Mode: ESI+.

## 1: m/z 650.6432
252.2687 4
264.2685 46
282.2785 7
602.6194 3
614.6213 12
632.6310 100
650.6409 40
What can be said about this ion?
Level 3: Cer 18:1;O2/24:0 | C42H83NO3 | [M+H]+. Double-bond positions are not determined. It comes off at 508 s.
Peak assignments: m/z 252.2687 C17H34N+ | m/z 264.2685 C18H34N+ | m/z 282.2785 C18H36NO+ | m/z 614.6213 C42H80NO+ (loss of 2 H2O) | m/z 632.6310 C42H82NO2+ (loss of H2O) | m/z 650.6409 C42H84NO3+ (precursor)

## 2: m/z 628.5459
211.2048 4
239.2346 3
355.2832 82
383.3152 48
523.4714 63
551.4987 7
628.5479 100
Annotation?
Likely formula C37H70O6 ([M+NH4]+, ion C37H74NO6+). Likely class: Glycerolipids. It comes off at 504 s.
Peak assignments: m/z 211.2048 C14H27O+ | m/z 355.2832 C21H39O4+ | m/z 383.3152 C23H43O4+ | m/z 523.4714 C33H63O4+ (loss of C4H11NO2) | m/z 551.4987 C35H67O4+ (loss of C2H7NO2) | m/z 628.5479 C37H74NO6+ (precursor)

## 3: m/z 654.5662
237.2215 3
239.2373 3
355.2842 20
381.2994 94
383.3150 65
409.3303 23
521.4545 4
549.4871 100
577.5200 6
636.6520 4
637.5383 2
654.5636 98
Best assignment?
[M+NH4]+ of TG 36:1, C39H72O6 (rule-based lipid annotation). It comes off at 510 s.
Peak assignments: m/z 355.2842 C21H39O4+ | m/z 381.2994 C23H41O4+ | m/z 383.3150 C23H43O4+ | m/z 409.3303 C25H45O4+ | m/z 521.4545 C33H61O4+ (loss of C6H15NO2) | m/z 549.4871 C35H65O4+ (loss of C4H11NO2) | m/z 577.5200 C37H69O4+ (loss of C2H7NO2) | m/z 654.5636 C39H76NO6+ (precursor)

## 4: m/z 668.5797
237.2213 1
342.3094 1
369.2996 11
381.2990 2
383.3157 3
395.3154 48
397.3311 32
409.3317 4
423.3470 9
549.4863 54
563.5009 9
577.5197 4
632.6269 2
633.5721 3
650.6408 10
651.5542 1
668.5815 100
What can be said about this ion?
Tentative composition C40H78NO6+. It comes off at 523 s.
Peak assignments: m/z 369.2996 C22H41O4+ | m/z 383.3157 C23H43O4+ | m/z 395.3154 C24H43O4+ | m/z 397.3311 C24H45O4+ | m/z 409.3317 C25H45O4+ | m/z 423.3470 C26H47O4+ | m/z 549.4863 C35H65O4+ (loss of C5H13NO2) | m/z 563.5009 C36H67O4+ (loss of C4H11NO2) | m/z 577.5197 C37H69O4+ (loss of C3H9NO2) | m/z 668.5815 C40H78NO6+ (precursor)

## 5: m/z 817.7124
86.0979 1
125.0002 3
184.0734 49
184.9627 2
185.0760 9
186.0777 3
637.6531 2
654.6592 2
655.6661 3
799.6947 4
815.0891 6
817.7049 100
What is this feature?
Level 3: SM 42:0;O2 | C47H97N2O6P | [M+H]+. It comes off at 517 s.
Peak assignments: m/z 125.0002 C2H6O4P+ | m/z 184.0734 C5H15NO4P+

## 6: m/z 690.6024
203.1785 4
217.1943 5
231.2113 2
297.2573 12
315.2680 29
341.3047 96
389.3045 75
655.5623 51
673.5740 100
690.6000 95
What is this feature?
Fragments are those of a diacylglycerol. Mass fits DG 18:0_22:4, C43H76O5, as [M+NH4]+. Double-bond positions are not determined. It comes off at 508 s.
Peak assignments: m/z 203.1785 C15H23+ | m/z 217.1943 C16H25+ | m/z 297.2573 C22H33+ | m/z 315.2680 C22H35O+ | m/z 341.3047 C21H41O3+ | m/z 389.3045 C25H41O3+ | m/z 655.5623 C43H75O4+ (loss of H2O + NH3) | m/z 673.5740 C43H77O5+ (loss of NH3) | m/z 690.6000 C43H80NO5+ (precursor)

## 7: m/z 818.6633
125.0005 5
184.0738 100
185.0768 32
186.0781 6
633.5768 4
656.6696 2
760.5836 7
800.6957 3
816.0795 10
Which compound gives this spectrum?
Fragments are those of a phosphatidylcholine. Mass fits PC 38:0, C46H92NO8P, as [M+H]+. It comes off at 515 s.
Peak assignments: m/z 125.0005 C2H6O4P+ | m/z 184.0738 C5H15NO4P+ | m/z 633.5768 C41H77O4+ (loss of C5H16NO4P) | m/z 760.5836 C42H83NO8P+ (loss of C4H10)

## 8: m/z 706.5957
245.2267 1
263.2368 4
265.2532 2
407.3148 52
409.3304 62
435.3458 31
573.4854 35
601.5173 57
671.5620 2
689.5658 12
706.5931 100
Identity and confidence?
Level 3: TG 40:3 | C43H76O6 | [M+NH4]+. Only the total of carbons and double bonds is known. It comes off at 517 s.
Peak assignments: m/z 263.2368 C18H31O+ | m/z 407.3148 C25H43O4+ | m/z 409.3304 C25H45O4+ | m/z 435.3458 C27H47O4+ | m/z 573.4854 C37H65O4+ (loss of C6H15NO2) | m/z 601.5173 C39H69O4+ (loss of C4H11NO2) | m/z 689.5658 C43H77O6+ (loss of NH3) | m/z 706.5931 C43H80NO6+ (precursor)

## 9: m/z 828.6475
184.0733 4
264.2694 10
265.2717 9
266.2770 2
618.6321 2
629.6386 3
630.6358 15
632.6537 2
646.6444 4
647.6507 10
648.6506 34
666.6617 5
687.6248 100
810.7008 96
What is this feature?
Level 3: PE 42:2 | C47H90NO8P | [M+H]+. Only the total of carbons and double bonds is known. It comes off at 516 s.
Peak assignments: m/z 264.2694 C18H34N+ | m/z 687.6248 C45H83O4+ (loss of C2H8NO4P)

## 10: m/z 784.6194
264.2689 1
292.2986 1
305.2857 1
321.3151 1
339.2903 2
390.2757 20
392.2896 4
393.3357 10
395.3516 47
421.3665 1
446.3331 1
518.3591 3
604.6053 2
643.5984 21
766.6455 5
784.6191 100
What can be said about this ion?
Likely formula C45H86NO7P ([M+H]+, ion C45H87NO7P+). Likely class: Glycerophospholipids. It comes off at 504 s.
Peak assignments: m/z 392.2896 C20H43NO4P+ | m/z 393.3357 C25H45O3+ | m/z 395.3516 C25H47O3+ | m/z 518.3591 C27H53NO6P+ | m/z 604.6053 C40H78NO2+ (loss of C5H9O5P) | m/z 643.5984 C43H79O3+ (loss of C2H8NO4P) | m/z 784.6191 C45H87NO7P+ (precursor)

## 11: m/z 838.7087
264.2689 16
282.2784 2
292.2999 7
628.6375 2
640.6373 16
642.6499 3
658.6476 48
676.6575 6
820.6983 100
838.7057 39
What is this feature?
Likely formula C50H95NO8 ([M+H]+, ion C50H96NO8+). Likely class: Sphingolipids. It comes off at 503 s.
Peak assignments: m/z 264.2689 C18H34N+ | m/z 292.2999 C20H38N+ | m/z 640.6373 C44H82NO+ (loss of C6H14O7) | m/z 658.6476 C44H84NO2+ (loss of C6H12O6) | m/z 676.6575 C44H86NO3+ (loss of C6H10O5) | m/z 820.6983 C50H94NO7+ (loss of H2O) | m/z 838.7057 C50H96NO8+ (precursor)

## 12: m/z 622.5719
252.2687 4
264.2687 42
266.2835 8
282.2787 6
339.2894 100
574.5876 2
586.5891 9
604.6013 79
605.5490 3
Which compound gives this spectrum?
Ion formula C39H76NO4+; adduct and structure open. Likely class: Glycerolipids. It comes off at 512 s.
Peak assignments: m/z 264.2687 C18H34N+ | m/z 266.2835 C18H36N+ | m/z 282.2787 C18H36NO+ | m/z 339.2894 C21H39O3+

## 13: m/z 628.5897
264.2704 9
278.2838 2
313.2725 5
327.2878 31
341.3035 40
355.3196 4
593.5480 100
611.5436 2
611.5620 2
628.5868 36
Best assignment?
Likely formula C38H74O5 ([M+NH4]+, ion C38H78NO5+). Likely class: Glycerolipids. It comes off at 517 s.
Peak assignments: m/z 264.2704 C18H34N+ | m/z 313.2725 C19H37O3+ | m/z 327.2878 C20H39O3+ | m/z 341.3035 C21H41O3+ | m/z 355.3196 C22H43O3+ | m/z 593.5480 C38H73O4+ (loss of H2O + NH3) | m/z 628.5868 C38H78NO5+ (precursor)

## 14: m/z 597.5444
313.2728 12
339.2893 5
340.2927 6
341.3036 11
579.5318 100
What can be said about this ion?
Likely formula C37H72O5 ([M+H]+, ion C37H73O5+). Likely class: Glycerolipids. It comes off at 507 s.
Peak assignments: m/z 313.2728 C19H37O3+ | m/z 339.2893 C21H39O3+ | m/z 341.3036 C21H41O3+ | m/z 579.5318 C37H71O4+ (loss of H2O)

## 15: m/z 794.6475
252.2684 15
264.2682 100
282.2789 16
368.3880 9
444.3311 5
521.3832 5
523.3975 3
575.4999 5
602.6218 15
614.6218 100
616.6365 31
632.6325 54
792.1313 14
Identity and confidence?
Lipid: HexCer 18:1;O2/23:2 (C47H87NO8, [M+H]+). It comes off at 502 s.
Peak assignments: m/z 252.2684 C17H34N+ | m/z 264.2682 C18H34N+ | m/z 282.2789 C18H36NO+ | m/z 368.3880 C24H50NO+ | m/z 444.3311 C24H46NO6+ | m/z 521.3832 C31H53O6+ | m/z 575.4999 C37H67O4+ | m/z 602.6218 C41H80NO+ (loss of C6H8O7) | m/z 614.6218 C42H80NO+ (loss of C5H8O7) | m/z 616.6365 C42H82NO+ (loss of C5H6O7) | m/z 632.6325 C42H82NO2+ (loss of C5H6O6)

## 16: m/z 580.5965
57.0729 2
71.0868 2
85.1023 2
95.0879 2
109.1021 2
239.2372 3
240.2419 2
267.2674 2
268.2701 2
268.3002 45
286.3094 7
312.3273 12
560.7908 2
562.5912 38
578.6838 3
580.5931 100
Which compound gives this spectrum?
Likely formula C38H77NO2 ([M+H]+, ion C38H78NO2+). It comes off at 514 s.
Possible structures for C38H77NO2 [M+H]+ (probability): 0.29 N-[(2S,3R)-3-hydroxyoctadecan-2-yl]icosanamide, CCCCCCCCCCCCCCCCCCCC(=O)NC(C)C(O)CCCCCCCCCCCCCCC | 0.10 N-(1-hydroxyoctadecan-2-yl)icosanamide, CCCCCCCCCCCCCCCCCCCC(=O)NC(CO)CCCCCCCCCCCCCCCC | 0.61 none of these
Peak assignments: m/z 85.1023 C6H13+ | m/z 109.1021 C8H13+ | m/z 239.2372 C16H31O+ | m/z 268.3002 C18H38N+ | m/z 286.3094 C18H40NO+ | m/z 312.3273 C20H42NO+ | m/z 562.5912 C38H76NO+ (loss of H2O)

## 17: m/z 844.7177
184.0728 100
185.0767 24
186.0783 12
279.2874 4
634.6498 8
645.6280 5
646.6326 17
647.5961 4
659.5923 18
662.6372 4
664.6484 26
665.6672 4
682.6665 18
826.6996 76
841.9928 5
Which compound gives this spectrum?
Level 3: PC O-41:1 | C49H98NO7P | [M+H]+. Sum composition; the individual chains are not resolved. It comes off at 505 s.
Peak assignments: m/z 184.0728 C5H15NO4P+ | m/z 634.6498 C42H84NO2+ | m/z 646.6326 C46H80N+ (loss of C3H19O7P) | m/z 826.6996 C49H97NO6P+ (loss of H2O)

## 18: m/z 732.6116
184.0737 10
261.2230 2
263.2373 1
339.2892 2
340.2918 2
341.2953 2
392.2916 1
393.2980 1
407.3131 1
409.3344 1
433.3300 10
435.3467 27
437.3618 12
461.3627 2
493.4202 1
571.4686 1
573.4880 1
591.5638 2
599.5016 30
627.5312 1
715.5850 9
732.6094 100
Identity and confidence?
Lipid: TG 42:4 (C45H78O6, [M+NH4]+). It comes off at 525 s.
Peak assignments: m/z 261.2230 C18H29O+ | m/z 339.2892 C21H39O3+ | m/z 393.2980 C24H41O4+ | m/z 433.3300 C27H45O4+ | m/z 435.3467 C27H47O4+ | m/z 437.3618 C27H49O4+ | m/z 461.3627 C29H49O4+ | m/z 571.4686 C37H63O4+ (loss of C8H19NO2) | m/z 599.5016 C39H67O4+ (loss of C6H15NO2) | m/z 715.5850 C45H79O6+ (loss of NH3) | m/z 732.6094 C45H82NO6+ (precursor)

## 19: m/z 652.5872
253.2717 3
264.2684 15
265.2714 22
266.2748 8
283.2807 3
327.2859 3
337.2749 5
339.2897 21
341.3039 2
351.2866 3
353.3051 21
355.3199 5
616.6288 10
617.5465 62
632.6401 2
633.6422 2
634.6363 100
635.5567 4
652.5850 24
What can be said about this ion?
Lipid: DG 18:1_19:1 (C40H74O5, [M+NH4]+). Chain lengths come from the fragments; sn-positions and double-bond positions are open. It comes off at 502 s.
Peak assignments: m/z 264.2684 C18H34N+ | m/z 337.2749 C21H37O3+ | m/z 339.2897 C21H39O3+ | m/z 353.3051 C22H41O3+ | m/z 355.3199 C22H43O3+ | m/z 617.5465 C40H73O4+ (loss of H2O + NH3) | m/z 635.5567 C40H75O5+ (loss of NH3) | m/z 652.5850 C40H78NO5+ (precursor)

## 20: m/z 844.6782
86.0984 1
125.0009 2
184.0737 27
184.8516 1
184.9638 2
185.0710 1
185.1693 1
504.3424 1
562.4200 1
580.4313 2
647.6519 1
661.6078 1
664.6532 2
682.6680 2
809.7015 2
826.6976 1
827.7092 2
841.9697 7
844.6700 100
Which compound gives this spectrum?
[M+H]+ of PC 40:1, C48H94NO8P (rule-based lipid annotation). It comes off at 516 s.
Peak assignments: m/z 125.0009 C2H6O4P+ | m/z 184.0737 C5H15NO4P+ | m/z 580.4313 C30H63NO7P+ | m/z 844.6700 C48H95NO8P+ (precursor)

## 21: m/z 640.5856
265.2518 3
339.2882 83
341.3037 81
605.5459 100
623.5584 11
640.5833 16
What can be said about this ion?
diacylglycerol; DG 18:0_18:1; C39H74O5; [M+NH4]+. It comes off at 509 s.
Peak assignments: m/z 339.2882 C21H39O3+ | m/z 341.3037 C21H41O3+ | m/z 605.5459 C39H73O4+ (loss of H2O + NH3) | m/z 623.5584 C39H75O5+ (loss of NH3) | m/z 640.5833 C39H78NO5+ (precursor)

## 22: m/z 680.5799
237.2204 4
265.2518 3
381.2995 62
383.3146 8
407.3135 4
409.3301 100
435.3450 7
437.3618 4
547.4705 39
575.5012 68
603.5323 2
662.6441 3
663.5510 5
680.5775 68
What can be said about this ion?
[M+NH4]+ of TG 38:2, C41H74O6 (rule-based lipid annotation). It comes off at 510 s.
Peak assignments: m/z 381.2995 C23H41O4+ | m/z 383.3146 C23H43O4+ | m/z 407.3135 C25H43O4+ | m/z 409.3301 C25H45O4+ | m/z 435.3450 C27H47O4+ | m/z 547.4705 C35H63O4+ (loss of C6H15NO2) | m/z 575.5012 C37H67O4+ (loss of C4H11NO2) | m/z 663.5510 C41H75O6+ (loss of NH3) | m/z 680.5775 C41H78NO6+ (precursor)

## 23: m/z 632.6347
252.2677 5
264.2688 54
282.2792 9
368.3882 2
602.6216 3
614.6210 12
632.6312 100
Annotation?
Ion formula C42H82NO2+; adduct and structure open. Likely class: Sphingolipids. It comes off at 507 s.
Peak assignments: m/z 252.2677 C17H34N+ | m/z 264.2688 C18H34N+ | m/z 282.2792 C18H36NO+ | m/z 602.6216 C41H80NO+ (loss of CH2O) | m/z 614.6210 C42H80NO+ (loss of H2O) | m/z 632.6312 C42H82NO2+ (precursor)

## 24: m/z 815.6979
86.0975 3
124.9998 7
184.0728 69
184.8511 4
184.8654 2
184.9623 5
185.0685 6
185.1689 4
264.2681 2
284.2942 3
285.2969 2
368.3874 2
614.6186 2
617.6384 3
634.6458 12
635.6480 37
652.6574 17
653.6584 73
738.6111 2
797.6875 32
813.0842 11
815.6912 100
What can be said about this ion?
Lipid: SM 42:1;O2 (C47H95N2O6P, [M+H]+). It comes off at 511 s.
Peak assignments: m/z 124.9998 C2H6O4P+ | m/z 184.0728 C5H15NO4P+ | m/z 185.0685 C4H14N2O4P+ | m/z 284.2942 C18H38NO+ | m/z 617.6384 C41H81N2O+ (loss of C6H15O5P) | m/z 797.6875 C47H94N2O5P+ (loss of H2O) | m/z 815.6912 C47H96N2O6P+ (precursor)

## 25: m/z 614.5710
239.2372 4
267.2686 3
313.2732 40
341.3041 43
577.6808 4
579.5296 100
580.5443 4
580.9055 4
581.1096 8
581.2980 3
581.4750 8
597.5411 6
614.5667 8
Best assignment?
Fragments are those of a diacylglycerol. Mass fits DG 16:0_18:0, C37H72O5, as [M+NH4]+. The spectrum gives chain length, not branching or attachment site. It comes off at 507 s.
Peak assignments: m/z 313.2732 C19H37O3+ | m/z 341.3041 C21H41O3+ | m/z 579.5296 C37H71O4+ (loss of H2O + NH3) | m/z 597.5411 C37H73O5+ (loss of NH3) | m/z 614.5667 C37H76NO5+ (precursor)

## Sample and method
Species: Mus musculus
Genotype: wild type
Time: 36 weeks of age
Strain: BTBR
Treatment: control diet
Method: QTOF positive mode
Material: sciatic nerve
Dataset: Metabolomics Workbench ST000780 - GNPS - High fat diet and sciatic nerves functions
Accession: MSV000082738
